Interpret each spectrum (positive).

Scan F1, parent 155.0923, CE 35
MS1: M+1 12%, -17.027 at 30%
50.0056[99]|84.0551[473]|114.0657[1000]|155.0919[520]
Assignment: Ion formula C6H11N4O+; adduct and structure open. (p = 0.99). Elutes at 225 s.
Peak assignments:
m/z 84.0551 C3H6N3+ (loss of C3H5NO)
m/z 114.0657 C4H8N3O+ (loss of C2H3N)
m/z 155.0919 C6H11N4O+ (precursor)

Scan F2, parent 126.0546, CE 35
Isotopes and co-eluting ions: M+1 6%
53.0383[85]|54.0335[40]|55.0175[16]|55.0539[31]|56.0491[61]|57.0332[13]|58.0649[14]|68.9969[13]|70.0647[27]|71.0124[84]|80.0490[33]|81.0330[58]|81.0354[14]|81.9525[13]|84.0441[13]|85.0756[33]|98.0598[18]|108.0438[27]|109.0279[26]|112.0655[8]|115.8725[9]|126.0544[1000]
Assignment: Ion formula C6H8NO2+; adduct and structure open. Possibly formed in the source. (p = 1.00). Elutes at 221 s.
Peak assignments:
m/z 53.0383 C4H5+ (loss of C2H3NO2)
m/z 54.0335 C3H4N+ (loss of C3H4O2)
m/z 55.0175 C3H3O+ (loss of C3H5NO)
m/z 55.0539 C4H7+ (loss of C2HNO2)
m/z 56.0491 C3H6N+ (loss of C3H2O2)
m/z 57.0332 C3H5O+ (loss of C3H3NO)
m/z 68.9969 C3HO2+ (loss of C3H7N)
m/z 70.0647 C4H8N+ (loss of C2O2)
m/z 71.0124 C3H3O2+ (loss of C3H5N)
m/z 80.0490 C5H6N+ (loss of CH2O2)
m/z 81.0330 C5H5O+ (loss of CH3NO)
m/z 84.0441 C4H6NO+ (loss of C2H2O)
m/z 98.0598 C5H8NO+ (loss of CO)
m/z 108.0438 C6H6NO+ (loss of H2O)
m/z 109.0279 C6H5O2+ (loss of NH3)
m/z 126.0544 C6H8NO2+ (precursor)

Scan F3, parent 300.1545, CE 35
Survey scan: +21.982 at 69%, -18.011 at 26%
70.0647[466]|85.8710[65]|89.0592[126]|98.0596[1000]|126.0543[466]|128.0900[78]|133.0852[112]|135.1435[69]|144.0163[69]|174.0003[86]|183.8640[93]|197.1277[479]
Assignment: C13H22N3O5+; most likely C13H21N3O5 as [M+H]+. No structure assigned. (p = 0.92). Elutes at 220 s.
Peak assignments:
m/z 70.0647 C4H8N+
m/z 89.0592 C4H9O2+
m/z 98.0596 C5H8NO+
m/z 126.0543 C6H8NO2+
m/z 133.0852 C6H13O3+
m/z 197.1277 C10H17N2O2+
Ranked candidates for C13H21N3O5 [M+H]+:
CC(C)C(NC(=O)C1CCCN1C=O)C(=O)NCC(=O)O (in silico), p=0.14
CC(C)C(NC(=O)CNC(=O)C1CCCN1C=O)C(=O)O (in silico), p=0.07
not listed, p=0.79

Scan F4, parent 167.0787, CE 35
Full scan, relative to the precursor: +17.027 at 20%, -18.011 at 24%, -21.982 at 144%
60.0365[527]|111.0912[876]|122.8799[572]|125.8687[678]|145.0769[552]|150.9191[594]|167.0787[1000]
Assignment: No annotation. Elutes at 222 s.

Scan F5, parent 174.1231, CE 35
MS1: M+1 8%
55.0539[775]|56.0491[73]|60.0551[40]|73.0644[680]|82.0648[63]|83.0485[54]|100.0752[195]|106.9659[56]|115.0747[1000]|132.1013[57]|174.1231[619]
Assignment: C7H16N3O2+; most likely C7H15N3O2 as [M+H]+. No structure assigned. (p = 0.99). Elutes at 222 s.
Peak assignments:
m/z 55.0539 C4H7+
m/z 56.0491 C3H6N+
m/z 73.0644 C4H9O+
m/z 82.0648 C5H8N+ (loss of C2H8N2O2)
m/z 83.0485 C5H7O+ (loss of C2H9N3O)
m/z 100.0752 C5H10NO+ (loss of C2H6N2O)
m/z 115.0747 C6H11O2+ (loss of CH5N3)
m/z 132.1013 C6H14NO2+ (loss of CH2N2)
m/z 174.1231 C7H16N3O2+ (precursor)

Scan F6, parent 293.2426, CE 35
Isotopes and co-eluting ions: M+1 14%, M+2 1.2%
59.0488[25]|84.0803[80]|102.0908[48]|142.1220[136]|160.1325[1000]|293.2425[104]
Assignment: Level 2: Edetol | C14H32N2O4 | [M+H]+ | CC(O)CN(CCN(CC(C)O)CC(C)O)CC(C)O A positional isomer or stereoisomer could give the same spectrum. Elutes at 227 s.
Peak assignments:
m/z 59.0488 C3H7O+
m/z 84.0803 C5H10N+
m/z 102.0908 C5H12NO+
m/z 142.1220 C8H16NO+
m/z 160.1325 C8H18NO2+ (*CCN(CC(C)O)CC(C)O)
m/z 293.2425 C14H33N2O4+ (precursor)

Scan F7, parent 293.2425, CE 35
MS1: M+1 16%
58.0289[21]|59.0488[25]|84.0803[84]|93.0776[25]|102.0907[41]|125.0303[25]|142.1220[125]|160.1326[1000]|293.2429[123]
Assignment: [M+H]+, C14H32N2O4, CC(O)CN(CCN(CC(C)O)CC(C)O)CC(C)O, Edetol [level 2] Regioisomers cannot be ruled out by MS2. Elutes at 220 s.
Peak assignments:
m/z 59.0488 C3H7O+
m/z 84.0803 C5H10N+
m/z 102.0907 C5H12NO+
m/z 142.1220 C8H16NO+
m/z 160.1326 C8H18NO2+ (*CCN(CC(C)O)CC(C)O)
m/z 293.2429 C14H33N2O4+ (precursor)

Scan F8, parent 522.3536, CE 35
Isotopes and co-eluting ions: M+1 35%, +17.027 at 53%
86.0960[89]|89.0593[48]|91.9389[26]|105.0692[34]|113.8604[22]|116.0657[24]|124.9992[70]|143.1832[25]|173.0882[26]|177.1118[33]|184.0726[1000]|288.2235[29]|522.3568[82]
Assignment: Ion formula C26H53NO7P+; adduct and structure open. Class: Glycerophospholipids. (p = 0.99). Elutes at 224 s.
Peak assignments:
m/z 86.0960 C5H12N+
m/z 124.9992 C2H6O4P+
m/z 184.0726 C5H15NO4P+
m/z 522.3568 C26H53NO7P+ (precursor)

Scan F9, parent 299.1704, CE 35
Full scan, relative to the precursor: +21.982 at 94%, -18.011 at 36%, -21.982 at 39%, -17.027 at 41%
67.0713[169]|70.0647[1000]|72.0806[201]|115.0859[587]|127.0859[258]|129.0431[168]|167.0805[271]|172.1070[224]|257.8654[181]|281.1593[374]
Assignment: C13H23N4O4+; most likely C13H22N4O4 as [M+H]+. No structure assigned. (p = 0.94). Elutes at 222 s.
Peak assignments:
m/z 70.0647 C4H8N+
m/z 72.0806 C4H10N+
m/z 115.0859 C5H11N2O+
m/z 127.0859 C6H11N2O+
m/z 167.0805 C8H11N2O2+
m/z 172.1070 C7H14N3O2+
m/z 281.1593 C13H21N4O3+ (loss of H2O)
Ranked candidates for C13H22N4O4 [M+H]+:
CC(C)C(NC=O)C(=O)NCC(=O)N1CCCC1C(N)=O (in silico), p=0.13
not listed, p=0.87

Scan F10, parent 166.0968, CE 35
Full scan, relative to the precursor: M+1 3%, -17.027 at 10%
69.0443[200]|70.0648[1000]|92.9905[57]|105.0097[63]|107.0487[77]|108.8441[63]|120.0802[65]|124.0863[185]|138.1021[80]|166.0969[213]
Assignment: Ion formula C8H12N3O+; adduct and structure open. (p = 0.99). Elutes at 229 s.
Peak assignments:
m/z 69.0443 C3H5N2+ (loss of C5H7NO)
m/z 70.0648 C4H8N+ (loss of C4H4N2O)
m/z 107.0487 C7H7O+ (loss of CH5N3)
m/z 124.0863 C6H10N3+ (loss of C2H2O)
m/z 138.1021 C7H12N3+ (loss of CO)
m/z 166.0969 C8H12N3O+ (precursor)

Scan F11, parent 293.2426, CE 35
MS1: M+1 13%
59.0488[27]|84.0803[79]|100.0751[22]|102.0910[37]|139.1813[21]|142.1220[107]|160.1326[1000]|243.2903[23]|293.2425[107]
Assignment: Edetol, C14H32N2O4, [M+H]+, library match (level 2). SMILES CC(O)CN(CCN(CC(C)O)CC(C)O)CC(C)O. Elutes at 224 s.
Peak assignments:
m/z 59.0488 C3H7O+
m/z 84.0803 C5H10N+
m/z 102.0910 C5H12NO+
m/z 142.1220 C8H16NO+
m/z 160.1326 C8H18NO2+ (*CCN(CC(C)O)CC(C)O)
m/z 293.2425 C14H33N2O4+ (precursor)

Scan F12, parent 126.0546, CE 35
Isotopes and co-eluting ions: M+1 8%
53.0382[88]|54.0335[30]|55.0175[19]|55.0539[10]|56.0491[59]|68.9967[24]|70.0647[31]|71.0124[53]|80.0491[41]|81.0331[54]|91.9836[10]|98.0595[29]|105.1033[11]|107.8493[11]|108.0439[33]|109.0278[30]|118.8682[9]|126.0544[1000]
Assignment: Ion formula C6H8NO2+; adduct and structure open. (p = 1.00). Elutes at 224 s.
Peak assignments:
m/z 53.0382 C4H5+ (loss of C2H3NO2)
m/z 54.0335 C3H4N+ (loss of C3H4O2)
m/z 55.0175 C3H3O+ (loss of C3H5NO)
m/z 55.0539 C4H7+ (loss of C2HNO2)
m/z 56.0491 C3H6N+ (loss of C3H2O2)
m/z 68.9967 C3HO2+ (loss of C3H7N)
m/z 70.0647 C4H8N+ (loss of C2O2)
m/z 71.0124 C3H3O2+ (loss of C3H5N)
m/z 80.0491 C5H6N+ (loss of CH2O2)
m/z 81.0331 C5H5O+ (loss of CH3NO)
m/z 98.0595 C5H8NO+ (loss of CO)
m/z 108.0439 C6H6NO+ (loss of H2O)
m/z 109.0278 C6H5O2+ (loss of NH3)
m/z 126.0544 C6H8NO2+ (precursor)

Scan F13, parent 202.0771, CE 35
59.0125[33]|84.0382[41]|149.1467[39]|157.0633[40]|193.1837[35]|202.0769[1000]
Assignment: No confident match or formula. Elutes at 223 s.

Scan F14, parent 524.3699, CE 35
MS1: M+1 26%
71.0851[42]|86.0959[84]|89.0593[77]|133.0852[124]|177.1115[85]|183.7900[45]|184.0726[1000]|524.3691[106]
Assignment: Ion formula C26H55NO7P+; adduct and structure open. Class: Glycerophospholipids. (p = 1.00). Elutes at 222 s.
Peak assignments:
m/z 71.0851 C5H11+
m/z 86.0959 C5H12N+
m/z 184.0726 C5H15NO4P+
m/z 524.3691 C26H55NO7P+ (precursor)

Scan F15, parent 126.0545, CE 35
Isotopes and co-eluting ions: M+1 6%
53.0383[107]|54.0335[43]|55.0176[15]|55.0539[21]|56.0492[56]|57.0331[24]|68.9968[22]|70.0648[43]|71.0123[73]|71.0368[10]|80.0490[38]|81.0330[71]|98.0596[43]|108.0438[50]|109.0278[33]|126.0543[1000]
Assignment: Ion formula C6H8NO2+; adduct and structure open. (p = 1.00). Elutes at 227 s.
Peak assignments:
m/z 53.0383 C4H5+ (loss of C2H3NO2)
m/z 54.0335 C3H4N+ (loss of C3H4O2)
m/z 55.0176 C3H3O+ (loss of C3H5NO)
m/z 55.0539 C4H7+ (loss of C2HNO2)
m/z 56.0492 C3H6N+ (loss of C3H2O2)
m/z 57.0331 C3H5O+ (loss of C3H3NO)
m/z 68.9968 C3HO2+ (loss of C3H7N)
m/z 70.0648 C4H8N+ (loss of C2O2)
m/z 71.0123 C3H3O2+ (loss of C3H5N)
m/z 80.0490 C5H6N+ (loss of CH2O2)
m/z 81.0330 C5H5O+ (loss of CH3NO)
m/z 98.0596 C5H8NO+ (loss of CO)
m/z 108.0438 C6H6NO+ (loss of H2O)
m/z 109.0278 C6H5O2+ (loss of NH3)
m/z 126.0543 C6H8NO2+ (precursor)

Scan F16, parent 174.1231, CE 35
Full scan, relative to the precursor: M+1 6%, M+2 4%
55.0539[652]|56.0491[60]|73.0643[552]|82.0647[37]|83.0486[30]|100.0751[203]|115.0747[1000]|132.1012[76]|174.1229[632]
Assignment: C7H16N3O2+; most likely C7H15N3O2 as [M+H]+. No structure assigned. (p = 0.99). Elutes at 228 s.
Peak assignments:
m/z 55.0539 C4H7+
m/z 56.0491 C3H6N+
m/z 73.0643 C4H9O+
m/z 100.0751 C5H10NO+ (loss of C2H6N2O)
m/z 115.0747 C6H11O2+ (loss of CH5N3)
m/z 132.1012 C6H14NO2+ (loss of CH2N2)
m/z 174.1229 C7H16N3O2+ (precursor)

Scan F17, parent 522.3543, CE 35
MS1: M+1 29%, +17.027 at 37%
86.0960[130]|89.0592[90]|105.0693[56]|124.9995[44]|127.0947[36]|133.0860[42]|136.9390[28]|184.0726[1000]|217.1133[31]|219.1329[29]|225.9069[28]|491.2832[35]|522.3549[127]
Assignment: Ion formula C26H53NO7P+; adduct and structure open. Class: Glycerophospholipids. (p = 0.95). Elutes at 227 s.
Peak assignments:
m/z 86.0960 C5H12N+
m/z 105.0693 C8H9+
m/z 124.9995 C2H6O4P+
m/z 184.0726 C5H15NO4P+
m/z 522.3549 C26H53NO7P+ (precursor)

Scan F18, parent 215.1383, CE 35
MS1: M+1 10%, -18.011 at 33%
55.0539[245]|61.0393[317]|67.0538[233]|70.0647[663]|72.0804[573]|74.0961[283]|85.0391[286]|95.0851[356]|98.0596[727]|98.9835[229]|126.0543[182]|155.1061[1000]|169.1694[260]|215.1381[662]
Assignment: C10H19N2O3+; most likely C10H18N2O3 as [M+H]+. No structure assigned. (p = 0.98). Elutes at 221 s.
Peak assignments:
m/z 55.0539 C4H7+
m/z 67.0538 C5H7+
m/z 70.0647 C4H8N+
m/z 72.0804 C4H10N+
m/z 74.0961 C4H12N+
m/z 85.0391 C3H5N2O+
m/z 95.0851 C7H11+
m/z 98.0596 C5H8NO+
m/z 126.0543 C6H8NO2+ (loss of C4H11NO)
m/z 155.1061 C9H15O2+ (loss of CH4N2O)
m/z 215.1381 C10H19N2O3+ (precursor)
Ranked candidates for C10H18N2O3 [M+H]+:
Dethiobiotin, CC1NC(=O)NC1CCCCCC(=O)O, p=0.23
not listed, p=0.77

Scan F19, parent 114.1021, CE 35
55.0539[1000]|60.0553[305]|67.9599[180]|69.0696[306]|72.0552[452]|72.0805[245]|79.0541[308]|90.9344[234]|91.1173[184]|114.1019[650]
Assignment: C5H12N3+; most likely C5H11N3 as [M+H]+. No structure assigned. Class: Organonitrogen compounds. (p = 0.94). Elutes at 227 s.
Peak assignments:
m/z 55.0539 C4H7+ (loss of CH5N3)
m/z 72.0805 C4H10N+ (loss of CH2N2)
m/z 114.1019 C5H12N3+ (precursor)
Ranked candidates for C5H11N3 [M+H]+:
2-but-3-enylguanidine, C=CCCN=C(N)N, p=0.34
2-(cyclopropylmethyl)guanidine, NC(N)=NCC1CC1, p=0.05
not listed, p=0.61

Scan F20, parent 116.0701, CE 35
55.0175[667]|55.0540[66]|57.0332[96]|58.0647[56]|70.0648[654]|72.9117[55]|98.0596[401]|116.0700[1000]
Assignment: C5H10NO2+; most likely C5H9NO2 as [M+H]+. No structure assigned. (p = 0.93). Elutes at 225 s.
Peak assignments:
m/z 55.0175 C3H3O+ (loss of C2H7NO)
m/z 55.0540 C4H7+ (loss of CH3NO2)
m/z 57.0332 C3H5O+ (loss of C2H5NO)
m/z 58.0647 C3H8N+ (loss of C2H2O2)
m/z 70.0648 C4H8N+ (loss of CH2O2)
m/z 98.0596 C5H8NO+ (loss of H2O)
m/z 116.0700 C5H10NO2+ (precursor)
Ranked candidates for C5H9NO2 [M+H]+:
5-(hydroxymethyl)pyrrolidin-2-one, O=C1CCC(CO)N1, p=0.07
5-iminopentanoic acid, N=CCCCC(=O)O, p=0.04
not listed, p=0.89

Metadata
Organism or sample type: Homo sapiens
Instrument: Obitrap ID-X Tribrid
Study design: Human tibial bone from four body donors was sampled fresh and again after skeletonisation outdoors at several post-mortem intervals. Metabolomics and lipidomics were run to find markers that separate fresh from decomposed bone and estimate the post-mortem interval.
Material: tibial bone
Method: HILIC, positive ESI, metabolomics
Decomposition stage: Fresh
Time: 2-10 days (fresh, pre-placement)
Clinical group: deceased body donor
Title: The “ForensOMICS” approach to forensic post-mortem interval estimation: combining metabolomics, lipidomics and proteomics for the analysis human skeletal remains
